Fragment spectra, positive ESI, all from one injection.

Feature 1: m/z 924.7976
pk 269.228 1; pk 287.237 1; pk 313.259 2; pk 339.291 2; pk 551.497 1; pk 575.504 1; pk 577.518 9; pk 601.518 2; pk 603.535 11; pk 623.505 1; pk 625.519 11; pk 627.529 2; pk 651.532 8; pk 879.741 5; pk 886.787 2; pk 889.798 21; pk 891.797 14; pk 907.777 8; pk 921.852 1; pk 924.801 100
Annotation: triacylglycerol; TG 56:6; C59H102O6; [M+NH4]+. Only the total of carbons and double bonds is known. Elutes at 10.3 min.
Annotated peaks: 924.801 C59H106NO6+ precursor | 907.777 C59H103O6+ (NH3 lost) | 886.787 C56H104NO6+ (C3H2 lost) | 879.741 C57H99O6+ (C2H7N lost) | 651.532 C43H71O4+ | 625.519 C41H69O4+ | 603.535 C39H71O4+ | 601.518 C39H69O4+ | 577.518 C37H69O4+ | 575.504 C37H67O4+ | 339.291 C21H39O3+ | 287.237 C20H31O+

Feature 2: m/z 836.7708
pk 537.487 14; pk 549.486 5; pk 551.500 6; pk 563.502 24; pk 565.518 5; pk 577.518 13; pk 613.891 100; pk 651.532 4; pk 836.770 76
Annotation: Level 3: TG 49:1 | C52H98O6 | [M+NH4]+. Only the total of carbons and double bonds is known. Elutes at 10.4 min.
Annotated peaks: 836.770 C52H102NO6+ precursor | 577.518 C37H69O4+ | 565.518 C36H69O4+ | 563.502 C36H67O4+ | 549.486 C35H65O4+ | 537.487 C34H65O4+

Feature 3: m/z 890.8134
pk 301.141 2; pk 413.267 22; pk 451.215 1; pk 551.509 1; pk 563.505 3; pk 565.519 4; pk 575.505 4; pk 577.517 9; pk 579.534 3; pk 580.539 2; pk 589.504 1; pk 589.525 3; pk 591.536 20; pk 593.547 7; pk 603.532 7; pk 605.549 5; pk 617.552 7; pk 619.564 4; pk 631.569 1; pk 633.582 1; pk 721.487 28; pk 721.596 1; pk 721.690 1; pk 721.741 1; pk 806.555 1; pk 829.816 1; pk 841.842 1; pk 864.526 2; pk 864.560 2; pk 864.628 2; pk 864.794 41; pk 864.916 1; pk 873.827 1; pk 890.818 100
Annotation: [M+NH4]+ of TG 53:2, C56H104O6 (rule-based lipid annotation). Elutes at 10.7 min.
Annotated peaks: 890.818 C56H108NO6+ precursor | 619.564 C40H75O4+ | 617.552 C40H73O4+ | 605.549 C39H73O4+ | 603.532 C39H71O4+ | 591.536 C38H71O4+ | 579.534 C37H71O4+ | 577.517 C37H69O4+ | 575.505 C37H67O4+ | 565.519 C36H69O4+ | 563.505 C36H67O4+

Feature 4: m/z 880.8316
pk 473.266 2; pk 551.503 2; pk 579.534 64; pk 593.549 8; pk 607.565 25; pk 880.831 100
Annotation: triacylglycerol; TG 52:0; C55H106O6; [M+NH4]+. Elutes at 11.0 min.
Annotated peaks: 880.831 C55H110NO6+ precursor | 607.565 C39H75O4+ | 593.549 C38H73O4+ | 579.534 C37H71O4+

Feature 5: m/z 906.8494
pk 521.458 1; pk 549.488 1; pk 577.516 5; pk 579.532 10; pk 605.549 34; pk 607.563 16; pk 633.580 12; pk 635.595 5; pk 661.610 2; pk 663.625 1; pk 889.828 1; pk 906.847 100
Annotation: Level 3: TG 54:1 | C57H108O6 | [M+NH4]+. Only the total of carbons and double bonds is known. Elutes at 11.0 min.
Annotated peaks: 906.847 C57H112NO6+ precursor | 661.610 C43H81O4+ | 635.595 C41H79O4+ | 633.580 C41H77O4+ | 607.563 C39H75O4+ | 605.549 C39H73O4+ | 579.532 C37H71O4+ | 577.516 C37H69O4+ | 521.458 C33H61O4+

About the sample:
Sample origin: Mus musculus
Sample: time: 1 year old; genotype: wild type; material: retinal tissue
Title: Metabolomics Workbench ST000682 - GNPS - Retinal tissue knockout to study efflux of cholesterol (AGCA1/G1 double KO - TY and LysM cre) - part II
Keywords: Metabolomics Workbench, ST000682, MS analysis
